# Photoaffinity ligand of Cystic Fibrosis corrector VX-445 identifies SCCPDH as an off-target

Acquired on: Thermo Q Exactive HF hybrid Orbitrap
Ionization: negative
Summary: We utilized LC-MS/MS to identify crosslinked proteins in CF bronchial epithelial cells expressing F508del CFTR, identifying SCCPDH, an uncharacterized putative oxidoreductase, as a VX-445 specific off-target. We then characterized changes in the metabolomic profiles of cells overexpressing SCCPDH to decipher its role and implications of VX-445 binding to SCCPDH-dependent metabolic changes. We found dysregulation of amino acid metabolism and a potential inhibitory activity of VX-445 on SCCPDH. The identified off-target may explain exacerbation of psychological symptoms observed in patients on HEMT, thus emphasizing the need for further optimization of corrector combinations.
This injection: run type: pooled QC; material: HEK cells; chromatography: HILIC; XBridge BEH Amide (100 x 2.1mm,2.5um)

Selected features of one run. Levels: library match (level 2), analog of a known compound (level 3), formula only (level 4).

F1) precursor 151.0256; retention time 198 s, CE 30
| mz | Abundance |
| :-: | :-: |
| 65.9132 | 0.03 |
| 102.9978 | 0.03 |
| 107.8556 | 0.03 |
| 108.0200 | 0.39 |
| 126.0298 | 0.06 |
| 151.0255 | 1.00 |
Ion C5H3N4O2-, likely [M-H]- of C5H4N4O2; structure open. Estimated probability 0.97.
Structure candidates for C5H4N4O2 [M-H]-, most likely first: 0.38 Oxypurinol, O=c1nc2[nH][nH]cc-2c(=O)[nH]1; 0.62 other
Peak formulas, by exact mass: 151.0255 C5H3N4O2- (precursor); 108.0200 C4H2N3O-

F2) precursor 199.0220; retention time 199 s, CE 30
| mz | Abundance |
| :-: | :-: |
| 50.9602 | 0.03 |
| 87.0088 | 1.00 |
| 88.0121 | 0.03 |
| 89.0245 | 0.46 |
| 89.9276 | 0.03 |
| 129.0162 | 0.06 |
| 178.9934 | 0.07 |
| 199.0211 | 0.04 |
Unassigned.

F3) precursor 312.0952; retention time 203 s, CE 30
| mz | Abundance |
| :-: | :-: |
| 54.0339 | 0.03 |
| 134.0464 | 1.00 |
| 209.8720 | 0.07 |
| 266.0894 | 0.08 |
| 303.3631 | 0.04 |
Composition C11H14N5O6-; not identified further. Estimated probability 0.92.
Peak formulas, by exact mass: 266.0894 C10H12N5O4-

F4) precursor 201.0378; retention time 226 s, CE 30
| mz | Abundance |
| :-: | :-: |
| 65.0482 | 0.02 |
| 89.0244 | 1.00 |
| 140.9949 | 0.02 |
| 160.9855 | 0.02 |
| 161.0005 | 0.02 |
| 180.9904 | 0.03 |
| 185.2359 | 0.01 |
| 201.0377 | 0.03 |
Not annotated.

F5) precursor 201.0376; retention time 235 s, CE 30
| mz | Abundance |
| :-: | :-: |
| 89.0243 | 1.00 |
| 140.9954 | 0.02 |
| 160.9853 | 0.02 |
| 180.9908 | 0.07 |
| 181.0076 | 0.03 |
No confident match or formula.

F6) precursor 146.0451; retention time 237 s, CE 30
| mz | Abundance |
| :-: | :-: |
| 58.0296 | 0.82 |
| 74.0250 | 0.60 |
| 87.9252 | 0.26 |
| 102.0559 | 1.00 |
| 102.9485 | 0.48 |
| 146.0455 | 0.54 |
Composition C5H8NO4-; not identified further. Estimated probability 1.00.
Peak formulas, by exact mass: 146.0455 C5H8NO4- (precursor); 102.0559 C4H8NO2-; 74.0250 C2H4NO2-; 58.0296 C2H4NO-

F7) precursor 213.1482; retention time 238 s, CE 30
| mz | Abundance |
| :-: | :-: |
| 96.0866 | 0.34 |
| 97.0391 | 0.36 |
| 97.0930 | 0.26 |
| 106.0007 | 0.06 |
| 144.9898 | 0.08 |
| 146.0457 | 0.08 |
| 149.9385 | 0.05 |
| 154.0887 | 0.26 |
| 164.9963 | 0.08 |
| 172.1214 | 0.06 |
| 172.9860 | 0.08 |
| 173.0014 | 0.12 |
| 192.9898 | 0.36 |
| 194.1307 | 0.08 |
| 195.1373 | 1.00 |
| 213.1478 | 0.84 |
Not annotated.

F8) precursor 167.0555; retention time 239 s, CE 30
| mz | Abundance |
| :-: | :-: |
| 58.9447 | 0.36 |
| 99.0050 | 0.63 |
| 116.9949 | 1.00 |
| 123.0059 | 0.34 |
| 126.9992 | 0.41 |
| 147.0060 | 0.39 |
Unassigned.

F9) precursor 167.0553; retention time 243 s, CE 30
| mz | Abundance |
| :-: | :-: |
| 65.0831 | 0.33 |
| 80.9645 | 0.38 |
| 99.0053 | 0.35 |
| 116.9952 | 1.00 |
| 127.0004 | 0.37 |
Not annotated.

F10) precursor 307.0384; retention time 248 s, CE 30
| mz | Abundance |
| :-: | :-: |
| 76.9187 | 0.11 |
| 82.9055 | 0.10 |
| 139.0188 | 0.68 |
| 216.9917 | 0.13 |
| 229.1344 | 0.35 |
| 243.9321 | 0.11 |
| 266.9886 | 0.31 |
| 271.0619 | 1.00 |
No confident match or formula.

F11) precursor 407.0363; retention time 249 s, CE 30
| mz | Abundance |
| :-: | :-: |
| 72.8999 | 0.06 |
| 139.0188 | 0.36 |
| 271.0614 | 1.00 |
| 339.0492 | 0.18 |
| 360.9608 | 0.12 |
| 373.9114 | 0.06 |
No confident match or formula.

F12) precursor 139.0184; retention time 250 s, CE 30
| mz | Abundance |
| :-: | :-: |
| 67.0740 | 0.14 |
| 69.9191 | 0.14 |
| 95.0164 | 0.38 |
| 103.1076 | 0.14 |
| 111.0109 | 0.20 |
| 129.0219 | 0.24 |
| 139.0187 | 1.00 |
No confident match or formula.

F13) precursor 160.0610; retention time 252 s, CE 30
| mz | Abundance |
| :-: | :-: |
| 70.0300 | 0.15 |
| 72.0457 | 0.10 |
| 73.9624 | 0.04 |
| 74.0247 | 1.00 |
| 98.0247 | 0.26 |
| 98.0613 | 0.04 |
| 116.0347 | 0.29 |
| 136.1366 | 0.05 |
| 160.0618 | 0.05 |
C6H11NO4, [M-H]-, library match (level 2). SMILES CC(O)=NC(C(=O)O)C(C)O.
Peak formulas, by exact mass: 160.0618 C6H10NO4- (precursor); 116.0347 C4H6NO3-; 98.0247 C4H4NO2-; 74.0247 C2H4NO2- glycinate; 72.0457 C3H6NO-; 70.0300 C3H4NO-

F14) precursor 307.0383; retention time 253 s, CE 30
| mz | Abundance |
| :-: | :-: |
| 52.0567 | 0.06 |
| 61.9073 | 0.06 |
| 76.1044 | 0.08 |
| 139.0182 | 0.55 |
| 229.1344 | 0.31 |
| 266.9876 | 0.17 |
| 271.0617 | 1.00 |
No confident match or formula.

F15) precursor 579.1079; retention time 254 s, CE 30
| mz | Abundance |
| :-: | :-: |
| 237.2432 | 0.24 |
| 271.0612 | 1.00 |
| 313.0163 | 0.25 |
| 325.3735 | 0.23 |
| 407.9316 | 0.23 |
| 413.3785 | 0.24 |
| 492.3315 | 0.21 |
Not annotated.

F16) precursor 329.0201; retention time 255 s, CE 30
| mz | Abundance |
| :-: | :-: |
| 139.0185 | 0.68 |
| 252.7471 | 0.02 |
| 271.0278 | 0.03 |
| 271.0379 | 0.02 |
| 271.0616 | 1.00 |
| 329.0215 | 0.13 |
Unknown.

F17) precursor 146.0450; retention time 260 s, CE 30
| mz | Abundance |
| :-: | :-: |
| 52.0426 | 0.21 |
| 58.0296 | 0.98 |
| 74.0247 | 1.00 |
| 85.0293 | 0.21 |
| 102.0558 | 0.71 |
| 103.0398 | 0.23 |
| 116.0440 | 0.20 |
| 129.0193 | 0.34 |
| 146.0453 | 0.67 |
Composition C5H8NO4-; not identified further. May be an in-source fragment. Estimated probability 0.92.
Peak formulas, by exact mass: 146.0453 C5H8NO4- (precursor); 129.0193 C5H5O4-; 103.0398 C4H7O3-; 102.0558 C4H8NO2-; 85.0293 C4H5O2-; 74.0247 C2H4NO2-; 58.0296 C2H4NO-

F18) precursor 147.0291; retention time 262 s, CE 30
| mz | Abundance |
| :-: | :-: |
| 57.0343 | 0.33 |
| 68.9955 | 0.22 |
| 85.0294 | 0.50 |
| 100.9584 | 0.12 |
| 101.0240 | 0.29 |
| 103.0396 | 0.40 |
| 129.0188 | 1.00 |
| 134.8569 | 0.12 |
Composition C5H7O5-; not identified further. Estimated probability 0.92.
Peak formulas, by exact mass: 129.0188 C5H5O4-; 103.0396 C4H7O3-; 101.0240 C4H5O3-; 85.0294 C4H5O2-; 57.0343 C3H5O-

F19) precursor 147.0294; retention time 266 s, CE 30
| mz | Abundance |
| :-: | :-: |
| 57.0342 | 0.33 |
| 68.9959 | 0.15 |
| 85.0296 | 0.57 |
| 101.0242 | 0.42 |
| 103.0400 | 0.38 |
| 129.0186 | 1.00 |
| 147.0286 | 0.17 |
Composition C5H7O5-; not identified further. Class: Hydroxy acids and derivatives. Estimated probability 0.92.
Peak formulas, by exact mass: 147.0286 C5H7O5- (precursor); 129.0186 C5H5O4-; 103.0400 C4H7O3-; 101.0242 C4H5O3-; 85.0296 C4H5O2-; 57.0342 C3H5O-

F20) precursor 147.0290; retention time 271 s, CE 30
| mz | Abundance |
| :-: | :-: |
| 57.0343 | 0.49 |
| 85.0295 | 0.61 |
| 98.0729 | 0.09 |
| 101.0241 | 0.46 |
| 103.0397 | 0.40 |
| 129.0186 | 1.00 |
Composition C5H7O5-; not identified further. Estimated probability 0.92.
Peak formulas, by exact mass: 129.0186 C5H5O4-; 103.0397 C4H7O3-; 101.0241 C4H5O3-; 85.0295 C4H5O2-; 57.0343 C3H5O-

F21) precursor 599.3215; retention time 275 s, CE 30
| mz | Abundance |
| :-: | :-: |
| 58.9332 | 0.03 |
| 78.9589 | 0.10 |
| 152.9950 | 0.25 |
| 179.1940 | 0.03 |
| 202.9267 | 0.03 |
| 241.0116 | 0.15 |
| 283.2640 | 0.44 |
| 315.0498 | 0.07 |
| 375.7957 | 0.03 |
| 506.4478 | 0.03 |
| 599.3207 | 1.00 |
LPI 18:0, C27H53O12P, [M-H]-; lysophosphatidylinositol by its class-specific fragments.
Peak formulas, by exact mass: 599.3207 C27H52O12P- (precursor); 283.2640 C18H35O2-; 152.9950 C3H6O5P-; 78.9589 O3P-

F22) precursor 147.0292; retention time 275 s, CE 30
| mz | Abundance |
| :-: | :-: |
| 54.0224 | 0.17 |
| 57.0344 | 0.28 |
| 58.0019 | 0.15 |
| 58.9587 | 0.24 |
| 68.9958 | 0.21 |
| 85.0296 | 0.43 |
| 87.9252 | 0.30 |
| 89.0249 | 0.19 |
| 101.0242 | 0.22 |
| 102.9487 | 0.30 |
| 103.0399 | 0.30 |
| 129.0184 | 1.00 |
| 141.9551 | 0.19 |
Composition C5H7O5-; not identified further. Estimated probability 1.00.
Peak formulas, by exact mass: 129.0184 C5H5O4-; 103.0399 C4H7O3-; 101.0242 C4H5O3-; 89.0249 C3H5O3-; 85.0296 C4H5O2-; 57.0344 C3H5O-

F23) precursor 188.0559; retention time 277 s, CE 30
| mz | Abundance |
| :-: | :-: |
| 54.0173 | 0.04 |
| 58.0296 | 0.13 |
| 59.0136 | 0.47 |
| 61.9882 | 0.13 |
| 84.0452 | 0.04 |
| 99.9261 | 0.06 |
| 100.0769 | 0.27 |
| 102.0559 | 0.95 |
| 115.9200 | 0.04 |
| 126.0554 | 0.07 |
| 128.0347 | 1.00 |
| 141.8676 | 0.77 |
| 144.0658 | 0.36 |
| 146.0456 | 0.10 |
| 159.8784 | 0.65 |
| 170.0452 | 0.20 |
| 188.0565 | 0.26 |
Composition C7H10NO5-; not identified further. Estimated probability 0.92.
Peak formulas, by exact mass: 188.0565 C7H10NO5- (precursor); 170.0452 C7H8NO4-; 146.0456 C5H8NO4-; 144.0658 C6H10NO3-; 128.0347 C5H6NO3-; 126.0554 C6H8NO2-; 102.0559 C4H8NO2-; 100.0769 C5H10NO-; 59.0136 C2H3O2-; 58.0296 C2H4NO-

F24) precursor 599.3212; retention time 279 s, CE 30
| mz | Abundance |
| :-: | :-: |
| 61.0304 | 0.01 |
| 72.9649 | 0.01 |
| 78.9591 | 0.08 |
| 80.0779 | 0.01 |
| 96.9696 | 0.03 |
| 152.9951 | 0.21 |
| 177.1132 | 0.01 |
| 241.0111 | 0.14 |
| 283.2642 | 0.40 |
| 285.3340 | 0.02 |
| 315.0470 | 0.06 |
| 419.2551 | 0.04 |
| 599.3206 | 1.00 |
Lipid: LPI 18:0 (C27H53O12P, [M-H]-).
Peak formulas, by exact mass: 599.3206 C27H52O12P- (precursor); 419.2551 C21H40O6P-; 283.2642 C18H35O2-; 241.0111 C6H10O8P-; 152.9951 C3H6O5P-; 96.9696 H2O4P-; 78.9591 O3P-

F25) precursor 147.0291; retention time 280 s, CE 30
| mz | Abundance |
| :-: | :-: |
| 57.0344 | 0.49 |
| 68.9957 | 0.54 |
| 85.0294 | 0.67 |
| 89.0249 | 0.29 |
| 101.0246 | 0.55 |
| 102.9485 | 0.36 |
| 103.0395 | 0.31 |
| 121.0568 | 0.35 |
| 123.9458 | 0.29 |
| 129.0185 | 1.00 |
Composition C5H7O5-; not identified further. Estimated probability 0.92.
Peak formulas, by exact mass: 129.0185 C5H5O4-; 103.0395 C4H7O3-; 101.0246 C4H5O3-; 89.0249 C3H5O3-; 85.0294 C4H5O2-; 57.0344 C3H5O-

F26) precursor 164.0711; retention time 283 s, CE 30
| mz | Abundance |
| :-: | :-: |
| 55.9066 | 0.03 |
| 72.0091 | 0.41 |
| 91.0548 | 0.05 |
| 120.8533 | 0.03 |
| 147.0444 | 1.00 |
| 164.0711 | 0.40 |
Composition C9H10NO2-; not identified further. Estimated probability 1.00.
Peak formulas, by exact mass: 164.0711 C9H10NO2- (precursor); 147.0444 C9H7O2-; 91.0548 C7H7-; 72.0091 C2H2NO2-

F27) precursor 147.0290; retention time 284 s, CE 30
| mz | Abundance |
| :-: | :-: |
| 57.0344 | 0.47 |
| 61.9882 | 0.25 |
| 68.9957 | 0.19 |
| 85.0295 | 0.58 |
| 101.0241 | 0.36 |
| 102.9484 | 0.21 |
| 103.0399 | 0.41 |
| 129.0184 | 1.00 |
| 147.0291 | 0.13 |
Composition C5H7O5-; not identified further. Class: Hydroxy acids and derivatives. Estimated probability 0.92.
Peak formulas, by exact mass: 147.0291 C5H7O5- (precursor); 129.0184 C5H5O4-; 103.0399 C4H7O3-; 101.0241 C4H5O3-; 85.0295 C4H5O2-; 57.0344 C3H5O-

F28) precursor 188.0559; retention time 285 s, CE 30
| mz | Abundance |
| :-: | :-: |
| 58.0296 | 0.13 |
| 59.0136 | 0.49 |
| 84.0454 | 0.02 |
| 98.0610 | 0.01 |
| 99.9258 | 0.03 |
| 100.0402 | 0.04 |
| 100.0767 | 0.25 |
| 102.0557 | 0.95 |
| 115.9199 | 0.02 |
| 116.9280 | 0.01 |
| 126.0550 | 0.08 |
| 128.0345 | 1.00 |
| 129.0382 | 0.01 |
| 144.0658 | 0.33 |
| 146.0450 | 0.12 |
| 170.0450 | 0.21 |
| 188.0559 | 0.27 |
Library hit: N-acetyl-dl-glutamic acid; C7H11NO5; [M-H]-; CC(O)=NC(CCC(=O)O)C(=O)O.
Peak formulas, by exact mass: 188.0559 C7H10NO5- (precursor); 170.0450 C7H8NO4-; 146.0450 C5H8NO4-; 144.0658 C6H10NO3-; 128.0345 C5H6NO3-; 126.0550 C6H8NO2-; 102.0557 C4H8NO2-; 100.0767 C5H10NO-; 100.0402 C4H6NO2-; 84.0454 C4H6NO-; 59.0136 C2H3O2- acetate or sugar cross-ring ion; 58.0296 C2H4NO-

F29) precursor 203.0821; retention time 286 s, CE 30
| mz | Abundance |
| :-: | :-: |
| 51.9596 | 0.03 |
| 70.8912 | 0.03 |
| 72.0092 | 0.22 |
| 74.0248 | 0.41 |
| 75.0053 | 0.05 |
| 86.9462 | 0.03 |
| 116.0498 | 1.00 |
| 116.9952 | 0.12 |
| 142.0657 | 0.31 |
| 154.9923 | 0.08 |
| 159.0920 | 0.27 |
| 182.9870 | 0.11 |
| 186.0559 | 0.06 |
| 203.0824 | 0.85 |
C11H12N2O2, seen as [M-H]-. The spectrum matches Tryptophan, NC(Cc1c[nH]c2ccccc12)C(=O)O (MSI level 2).
Peak formulas, by exact mass: 203.0824 C11H11N2O2- (precursor); 186.0559 C11H8NO2-; 159.0920 C10H11N2-; 142.0657 C10H8N-; 116.0498 C8H6N-; 74.0248 C2H4NO2- glycinate; 72.0092 C2H2NO2-
